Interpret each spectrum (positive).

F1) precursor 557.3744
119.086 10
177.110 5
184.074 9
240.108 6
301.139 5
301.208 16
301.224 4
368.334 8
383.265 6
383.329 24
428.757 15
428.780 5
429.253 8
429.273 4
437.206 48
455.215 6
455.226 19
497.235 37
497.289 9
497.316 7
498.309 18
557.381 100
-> Unknown. It comes off at 2.3 min.

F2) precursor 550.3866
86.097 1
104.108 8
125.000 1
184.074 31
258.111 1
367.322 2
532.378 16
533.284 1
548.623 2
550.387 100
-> Lipid: LPC 20:1 (C28H56NO7P, [M+H]+). It comes off at 2.5 min.
Fragment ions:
  104.108 = C5H14NO+
  125.000 = C2H6O4P+
  184.074 = C5H15NO4P+
  367.322 = C23H43O3+ loss of C5H14NO4P
  532.378 = C28H55NO6P+ loss of H2O
  550.387 = precursor

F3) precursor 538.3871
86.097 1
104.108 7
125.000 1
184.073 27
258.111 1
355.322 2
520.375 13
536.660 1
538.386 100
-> lysophosphatidylcholine; LPC 19:0; C27H56NO7P; [M+H]+. It comes off at 2.9 min.
Fragment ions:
  104.108 = C5H14NO+
  125.000 = C2H6O4P+
  184.073 = C5H15NO4P+
  355.322 = C22H43O3+ loss of C5H14NO4P
  520.375 = C27H55NO6P+ loss of H2O
  538.386 = precursor

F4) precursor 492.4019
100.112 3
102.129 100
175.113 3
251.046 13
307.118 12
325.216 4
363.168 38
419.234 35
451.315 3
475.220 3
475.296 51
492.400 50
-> Not annotated. It comes off at 3.5 min.

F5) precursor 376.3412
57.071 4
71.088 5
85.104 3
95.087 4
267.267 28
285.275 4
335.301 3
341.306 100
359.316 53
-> Ion C21H46NO4+, likely [M+NH4]+ of C21H42O4; structure open. Likely class: Glycerolipids. It comes off at 3.7 min.
Fragment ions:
  267.267 = C18H35O+ loss of C3H11NO3
  341.306 = C21H41O3+ loss of H2O + NH3
  359.316 = C21H43O4+ loss of NH3

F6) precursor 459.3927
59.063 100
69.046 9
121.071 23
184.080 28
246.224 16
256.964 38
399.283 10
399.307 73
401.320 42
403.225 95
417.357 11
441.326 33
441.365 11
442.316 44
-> No annotation. It comes off at 3.8 min.

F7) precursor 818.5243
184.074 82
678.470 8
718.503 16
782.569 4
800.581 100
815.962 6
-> Unassigned. It comes off at 4.4 min.

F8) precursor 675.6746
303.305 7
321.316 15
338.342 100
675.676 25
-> Ion formula C44H87N2O2+; adduct and structure open. Likely class: Fatty Acyls. It comes off at 4.5 min.
Fragment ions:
  303.305 = C22H39+
  321.316 = C22H41O+
  338.342 = C22H44NO+
  675.676 = precursor

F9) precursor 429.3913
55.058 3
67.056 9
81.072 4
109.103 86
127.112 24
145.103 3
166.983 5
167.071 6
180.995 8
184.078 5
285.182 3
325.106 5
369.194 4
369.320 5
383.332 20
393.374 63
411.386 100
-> Unassigned. It comes off at 4.7 min.

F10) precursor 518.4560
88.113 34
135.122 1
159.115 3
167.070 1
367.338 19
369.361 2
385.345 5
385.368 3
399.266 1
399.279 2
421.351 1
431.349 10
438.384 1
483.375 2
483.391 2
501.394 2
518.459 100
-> No annotation. It comes off at 5.5 min.

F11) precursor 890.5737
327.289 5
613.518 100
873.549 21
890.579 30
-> Level 3: PI 37:4 | C46H81O13P | [M+NH4]+. It comes off at 5.6 min.
Fragment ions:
  327.289 = C20H39O3+
  613.518 = C40H69O4+
  873.549 = C46H82O13P+ loss of NH3
  890.579 = precursor

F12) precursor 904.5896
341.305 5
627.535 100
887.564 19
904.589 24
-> Ion C47H87NO13P+, likely [M+NH4]+ of C47H83O13P; structure open. Likely class: Glycerophospholipids. It comes off at 5.9 min.
Fragment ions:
  341.305 = C21H41O3+
  627.535 = C41H71O4+
  887.564 = C47H84O13P+ loss of NH3
  904.589 = precursor

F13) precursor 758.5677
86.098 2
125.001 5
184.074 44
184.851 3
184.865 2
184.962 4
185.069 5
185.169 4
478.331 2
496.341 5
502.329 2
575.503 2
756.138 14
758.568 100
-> PC 34:2, C42H80NO8P, [M+H]+; phosphatidylcholine by its class-specific fragments. Sum composition; the individual chains are not resolved. It comes off at 6.3 min.
Fragment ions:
  125.001 = C2H6O4P+
  184.074 = C5H15NO4P+
  185.069 = C8H11NO4+•
  496.341 = C24H51NO7P+
  502.329 = C26H49NO6P+
  575.503 = C37H67O4+ loss of C5H14NO4P
  758.568 = precursor

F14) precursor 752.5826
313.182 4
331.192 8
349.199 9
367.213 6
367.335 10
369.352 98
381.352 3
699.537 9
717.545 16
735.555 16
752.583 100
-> Ion C47H78NO6+, likely [M+NH4]+ of C47H74O6; structure open. Likely class: Steroids and steroid derivatives. It comes off at 6.7 min.
Fragment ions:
  331.192 = C20H27O4+
  367.213 = C20H31O6+
  367.335 = C27H43+
  369.352 = C27H45+
  699.537 = C47H71O4+ loss of 2 H2O + NH3
  717.545 = C47H73O5+ loss of H2O + NH3
  735.555 = C47H75O6+ loss of NH3
  752.583 = precursor

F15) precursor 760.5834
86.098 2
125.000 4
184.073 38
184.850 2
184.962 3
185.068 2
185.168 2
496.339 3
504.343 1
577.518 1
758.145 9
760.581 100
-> phosphatidylcholine; PC 34:1; C42H82NO8P; [M+H]+. It comes off at 6.7 min.
Fragment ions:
  125.000 = C2H6O4P+
  184.073 = C5H15NO4P+
  496.339 = C24H51NO7P+
  760.581 = precursor

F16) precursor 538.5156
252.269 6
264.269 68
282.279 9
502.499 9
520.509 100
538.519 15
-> Lipid: Cer 18:1;O2/16:0 (C34H67NO3, [M+H]+). It comes off at 6.9 min.
Fragment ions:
  252.269 = C17H34N+
  264.269 = C18H34N+
  282.279 = C18H36NO+
  502.499 = C34H64NO+ loss of 2 H2O
  520.509 = C34H66NO2+ loss of H2O
  538.519 = precursor

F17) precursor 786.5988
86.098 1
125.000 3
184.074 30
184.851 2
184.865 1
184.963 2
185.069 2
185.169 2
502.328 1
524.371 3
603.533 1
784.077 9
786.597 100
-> PC 36:2, C44H84NO8P, [M+H]+; phosphatidylcholine by its class-specific fragments. It comes off at 6.9 min.
Fragment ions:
  125.000 = C2H6O4P+
  184.074 = C5H15NO4P+
  524.371 = C26H55NO7P+
  786.597 = precursor

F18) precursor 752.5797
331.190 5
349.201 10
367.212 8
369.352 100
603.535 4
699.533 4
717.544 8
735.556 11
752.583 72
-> Ion C47H78NO6+, likely [M+NH4]+ of C47H74O6; structure open. Likely class: Steroids and steroid derivatives. It comes off at 7.1 min.
Fragment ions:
  331.190 = C20H27O4+
  349.201 = C20H29O5+
  367.212 = C20H31O6+
  369.352 = C27H45+
  717.544 = C47H73O5+ loss of H2O + NH3
  735.556 = C47H75O6+ loss of NH3
  752.583 = precursor

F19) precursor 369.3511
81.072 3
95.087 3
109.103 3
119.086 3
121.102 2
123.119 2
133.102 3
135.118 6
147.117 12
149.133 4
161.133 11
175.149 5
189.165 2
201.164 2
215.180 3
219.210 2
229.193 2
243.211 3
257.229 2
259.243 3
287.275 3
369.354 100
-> Ion formula C27H45+; adduct and structure open. Likely class: Steroids and steroid derivatives. Possibly formed in the source. It comes off at 7.1 min.
Fragment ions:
  119.086 = C9H11+
  121.102 = C9H13+
  133.102 = C10H13+
  135.118 = C10H15+
  147.117 = C11H15+
  149.133 = C11H17+
  161.133 = C12H17+
  175.149 = C13H19+ loss of C14H26
  189.165 = C14H21+ loss of C13H24
  201.164 = C15H21+ loss of C12H24
  215.180 = C16H23+ loss of C11H22
  219.210 = C16H27+ loss of C11H18
  243.211 = C18H27+ loss of C9H18
  259.243 = C19H31+ loss of C8H14
  287.275 = C21H35+ loss of C6H10
  369.354 = precursor

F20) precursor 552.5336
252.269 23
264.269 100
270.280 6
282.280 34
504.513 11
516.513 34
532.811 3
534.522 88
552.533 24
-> Fragments are those of a ceramide. Mass fits Cer 18:1;O2/17:0, C35H69NO3, as [M+H]+. Double-bond positions are not determined. It comes off at 7.1 min.
Fragment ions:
  252.269 = C17H34N+
  264.269 = C18H34N+
  270.280 = C17H36NO+
  282.280 = C18H36NO+
  504.513 = C34H66NO+ loss of CH4O2
  516.513 = C35H66NO+ loss of 2 H2O
  534.522 = C35H68NO2+ loss of H2O
  552.533 = precursor

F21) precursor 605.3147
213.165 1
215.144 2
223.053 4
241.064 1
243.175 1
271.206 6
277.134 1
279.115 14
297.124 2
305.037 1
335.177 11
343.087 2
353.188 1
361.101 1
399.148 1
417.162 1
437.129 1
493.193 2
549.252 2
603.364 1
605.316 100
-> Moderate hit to Bis (2,4-di-tert-butylphenyl) pentaerythritol diphosphite, CC(C)(C)c1ccc(OP2OCC3(CO2)COP(Oc2ccc(C(C)(C)C)cc2C(C)(C)C)OC3)c(C(C)(C)C)c1; C33H50O6P2 as [M+H]+. The formula is firmer than the structure. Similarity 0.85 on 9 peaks. It comes off at 7.5 min.
Fragment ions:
  213.165 = C16H21+
  215.144 = C15H19O+
  223.053 = C11H12O3P+
  243.175 = C17H23O+
  271.206 = C19H27O+
  279.115 = C15H20O3P+
  605.316 = precursor

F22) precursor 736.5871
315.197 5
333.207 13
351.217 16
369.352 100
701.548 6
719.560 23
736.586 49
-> Ion formula C47H78NO5+; adduct and structure open. Likely class: Steroids and steroid derivatives. It comes off at 7.5 min.
Fragment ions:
  315.197 = C20H27O3+
  333.207 = C20H29O4+
  351.217 = C20H31O5+
  369.352 = C27H45+
  701.548 = C47H73O4+ loss of H2O + NH3
  719.560 = C47H75O5+ loss of NH3
  736.586 = precursor

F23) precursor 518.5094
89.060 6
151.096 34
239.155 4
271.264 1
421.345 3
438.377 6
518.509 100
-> Unassigned. It comes off at 7.6 min.

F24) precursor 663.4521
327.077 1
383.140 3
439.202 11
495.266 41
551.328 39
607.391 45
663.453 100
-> [M+H]+ of Tris(2,4-di-tert-butylphenyl)phosphate (C42H63O4P); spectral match. CC(C)(C)c1cc(C(C)(C)C)ccc1OP(=O)(Oc1ccc(C(C)(C)C)cc1C(C)(C)C)Oc1ccc(C(C)(C)C)cc1C(C)(C)C. Class: Organic acids and derivatives / Organic phosphoric acids and derivatives. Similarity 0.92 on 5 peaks. It comes off at 7.6 min.
Fragment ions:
  383.140 = C22H24O4P+
  439.202 = C26H32O4P+
  495.266 = C30H40O4P+ loss of C12H24
  551.328 = C34H48O4P+ loss of C8H16
  607.391 = C38H56O4P+ loss of C4H8
  663.453 = precursor

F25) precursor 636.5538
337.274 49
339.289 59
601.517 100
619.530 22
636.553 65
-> DG 18:1_18:2, C39H70O5, [M+NH4]+; diacylglycerol by its class-specific fragments. It comes off at 7.7 min.
Fragment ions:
  337.274 = C21H37O3+
  339.289 = C21H39O3+
  601.517 = C39H69O4+ loss of H2O + NH3
  619.530 = C39H71O5+ loss of NH3
  636.553 = precursor

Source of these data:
Organism or sample type: Rattus norvegicus
Sample: treatment: caloric restriction 40%; genotype: low capacity runner; method: reversed phase LC-QTOF; material: plasma; feeding state: Fast; time: 52 weeks of diet
Data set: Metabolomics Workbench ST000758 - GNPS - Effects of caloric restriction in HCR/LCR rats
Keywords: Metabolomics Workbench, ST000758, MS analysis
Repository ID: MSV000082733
